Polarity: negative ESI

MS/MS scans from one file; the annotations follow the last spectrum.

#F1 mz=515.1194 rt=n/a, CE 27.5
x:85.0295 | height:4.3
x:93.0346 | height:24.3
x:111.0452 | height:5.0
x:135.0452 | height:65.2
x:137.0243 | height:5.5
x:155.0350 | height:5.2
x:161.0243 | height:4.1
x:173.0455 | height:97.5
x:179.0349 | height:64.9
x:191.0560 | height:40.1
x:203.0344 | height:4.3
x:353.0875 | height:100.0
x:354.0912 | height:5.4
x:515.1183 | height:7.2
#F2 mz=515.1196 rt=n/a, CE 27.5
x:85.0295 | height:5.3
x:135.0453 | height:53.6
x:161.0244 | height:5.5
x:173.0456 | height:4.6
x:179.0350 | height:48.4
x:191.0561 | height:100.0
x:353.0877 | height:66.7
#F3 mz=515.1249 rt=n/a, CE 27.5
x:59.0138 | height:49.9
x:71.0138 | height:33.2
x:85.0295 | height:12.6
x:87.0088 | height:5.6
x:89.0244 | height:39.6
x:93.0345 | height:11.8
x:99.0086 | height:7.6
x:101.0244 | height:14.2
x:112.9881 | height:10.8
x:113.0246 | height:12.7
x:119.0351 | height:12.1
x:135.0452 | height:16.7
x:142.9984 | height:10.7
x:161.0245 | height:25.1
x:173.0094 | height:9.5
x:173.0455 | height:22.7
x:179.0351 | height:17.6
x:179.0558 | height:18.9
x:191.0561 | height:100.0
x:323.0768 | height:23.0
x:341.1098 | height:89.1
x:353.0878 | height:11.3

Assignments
F1 (515.1194): [M-H]- of 3,4-di-O-caffeoylquinic acid (C25H24O12); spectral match. O=C(C=Cc1ccc(O)c(O)c1)OC1CC(O)(C(=O)O)CC(O)C1OC(=O)C=Cc1ccc(O)c(O)c1.
Annotated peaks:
85.0295 = C4H5O2-
93.0346 = C6H5O-
111.0452 = C6H7O2-
135.0452 = C8H7O2- from *C=Cc1ccc(O)c(O)c1
137.0243 = C7H5O3-
155.0350 = C7H7O4-
161.0243 = C9H5O3- from *C(=O)C=Cc1ccc(O)c(O)c1
173.0455 = C7H9O5-
179.0349 = C9H7O4- caffeate
191.0560 = C7H11O6- quinate
353.0875 = C16H17O9-
515.1183 = C25H23O12- (precursor)
F2 (515.1196): Neutral formula C25H24O12 ([M-H]-); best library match Isochlorogenic acid A, SMILES C1C(OC(=O)C=Cc2ccc(O)c(O)c2)C(O)C(OC(=O)C=Cc2ccc(O)c(O)c2)CC1(O)C(=O)O. The spectrum does not separate it from Cynarin (O=C(C=Cc1ccc(O)c(O)c1)OC1CC(OC(=O)C=Cc2ccc(O)c(O)c2)(C(=O)O)CC(O)C1O).
Annotated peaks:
85.0295 = C4H5O2-
135.0453 = C8H7O2-
161.0244 = C9H5O3-
173.0456 = C7H9O5-
179.0350 = C9H7O4-
191.0561 = C7H11O6-
353.0877 = C16H17O9-
F3 (515.1249): Precursor ion composition C18H27O17-; no structure assigned.
Annotated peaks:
59.0138 = C2H3O2-
71.0138 = C3H3O2-
85.0295 = C4H5O2-
87.0088 = C3H3O3-
89.0244 = C3H5O3-
93.0345 = C6H5O-
99.0086 = C4H3O3-
101.0244 = C4H5O3-
112.9881 = C4HO4-
113.0246 = C5H5O3-
119.0351 = C4H7O4-
135.0452 = C8H7O2-
142.9984 = C5H3O5-
161.0245 = C9H5O3-
173.0094 = C6H5O6-
173.0455 = C7H9O5-
179.0351 = C9H7O4-
179.0558 = C6H11O6-
191.0561 = C7H11O6-
341.1098 = C12H21O11-
353.0878 = C16H17O9-
